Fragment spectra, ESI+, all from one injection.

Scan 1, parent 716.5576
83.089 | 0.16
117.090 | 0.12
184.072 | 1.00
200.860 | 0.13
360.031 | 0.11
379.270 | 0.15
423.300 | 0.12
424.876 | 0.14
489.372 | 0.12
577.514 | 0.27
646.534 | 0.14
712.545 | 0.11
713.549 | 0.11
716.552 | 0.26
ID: ether phosphatidylcholine; PC O-32:2; C40H78NO7P; [M+H]+. Elutes at 701 s.

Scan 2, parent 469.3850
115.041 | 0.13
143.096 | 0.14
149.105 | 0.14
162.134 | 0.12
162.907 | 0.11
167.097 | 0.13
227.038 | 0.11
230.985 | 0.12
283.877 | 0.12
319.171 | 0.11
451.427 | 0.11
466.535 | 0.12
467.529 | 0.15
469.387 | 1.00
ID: Not annotated. Elutes at 605 s.

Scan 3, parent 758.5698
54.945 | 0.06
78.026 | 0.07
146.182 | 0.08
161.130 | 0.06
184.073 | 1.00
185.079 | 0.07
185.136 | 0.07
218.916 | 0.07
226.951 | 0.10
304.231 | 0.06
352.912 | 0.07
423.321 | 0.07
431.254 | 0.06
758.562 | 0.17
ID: [M+H]+ of PC 34:2, C42H80NO8P (rule-based lipid annotation). Elutes at 734 s.

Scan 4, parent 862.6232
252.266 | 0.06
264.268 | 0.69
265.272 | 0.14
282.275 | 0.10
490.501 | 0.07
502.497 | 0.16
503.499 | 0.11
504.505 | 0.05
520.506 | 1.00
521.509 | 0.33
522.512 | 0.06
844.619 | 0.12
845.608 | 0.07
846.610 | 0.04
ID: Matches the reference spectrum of Hex2Cer 18:1;O2/16:0: C46H87NO13, ion [M+H]+. Double-bond positions are not determined. Elutes at 626 s.

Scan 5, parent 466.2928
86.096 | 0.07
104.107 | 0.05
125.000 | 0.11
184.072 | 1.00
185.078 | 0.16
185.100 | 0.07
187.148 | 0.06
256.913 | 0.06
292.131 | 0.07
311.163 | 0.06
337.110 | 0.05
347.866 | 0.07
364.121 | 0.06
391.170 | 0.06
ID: [M+H]+ of LPC 14:1, C22H44NO7P (rule-based lipid annotation). Elutes at 341 s.

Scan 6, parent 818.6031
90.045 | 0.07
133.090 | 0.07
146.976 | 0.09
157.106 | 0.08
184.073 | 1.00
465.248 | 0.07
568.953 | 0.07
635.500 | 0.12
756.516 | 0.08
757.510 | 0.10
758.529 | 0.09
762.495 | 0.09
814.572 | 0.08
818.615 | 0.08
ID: ether phosphatidylcholine; PC O-40:7; C48H84NO7P; [M+H]+. Elutes at 636 s.

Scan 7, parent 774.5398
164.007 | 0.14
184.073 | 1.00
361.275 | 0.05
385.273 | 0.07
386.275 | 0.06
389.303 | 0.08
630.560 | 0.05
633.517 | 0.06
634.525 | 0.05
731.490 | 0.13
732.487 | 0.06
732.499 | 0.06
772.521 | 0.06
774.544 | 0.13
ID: Tentative composition C45H77NO7P+. Likely class: Glycerophospholipids. Elutes at 620 s.

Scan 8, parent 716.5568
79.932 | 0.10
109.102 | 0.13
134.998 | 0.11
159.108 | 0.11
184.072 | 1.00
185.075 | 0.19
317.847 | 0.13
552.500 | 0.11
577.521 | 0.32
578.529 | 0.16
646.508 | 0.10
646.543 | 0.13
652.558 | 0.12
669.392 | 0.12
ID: Lipid: PC O-32:2 (C40H78NO7P, [M+H]+). Elutes at 671 s.

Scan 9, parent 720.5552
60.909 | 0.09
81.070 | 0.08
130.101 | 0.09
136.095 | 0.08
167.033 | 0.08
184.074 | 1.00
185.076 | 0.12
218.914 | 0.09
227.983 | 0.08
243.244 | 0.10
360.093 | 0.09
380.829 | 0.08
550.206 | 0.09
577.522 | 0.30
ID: Lipid: PC 31:0 (C39H78NO8P, [M+H]+). Only the total of carbons and double bonds is known. Elutes at 752 s.

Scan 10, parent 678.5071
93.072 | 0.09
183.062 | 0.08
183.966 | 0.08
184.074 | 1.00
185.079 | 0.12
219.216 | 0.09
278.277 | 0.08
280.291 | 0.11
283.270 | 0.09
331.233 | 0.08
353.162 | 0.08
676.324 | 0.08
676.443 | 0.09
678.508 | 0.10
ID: Level 3: PC 28:0 | C36H72NO8P | [M+H]+. Sum composition; the individual chains are not resolved. Elutes at 559 s.

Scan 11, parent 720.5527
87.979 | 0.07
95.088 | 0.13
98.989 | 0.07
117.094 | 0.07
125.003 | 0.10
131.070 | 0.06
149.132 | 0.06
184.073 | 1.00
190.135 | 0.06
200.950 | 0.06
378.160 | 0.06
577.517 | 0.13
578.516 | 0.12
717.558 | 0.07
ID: phosphatidylcholine; PC 31:0; C39H78NO8P; [M+H]+. Elutes at 786 s.

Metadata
Organism: Homo sapiens
MS platform: maXis
Method: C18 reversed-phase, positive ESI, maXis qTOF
Material: sputum
Study: Cross Sectional CF Sputum Samples
Accession: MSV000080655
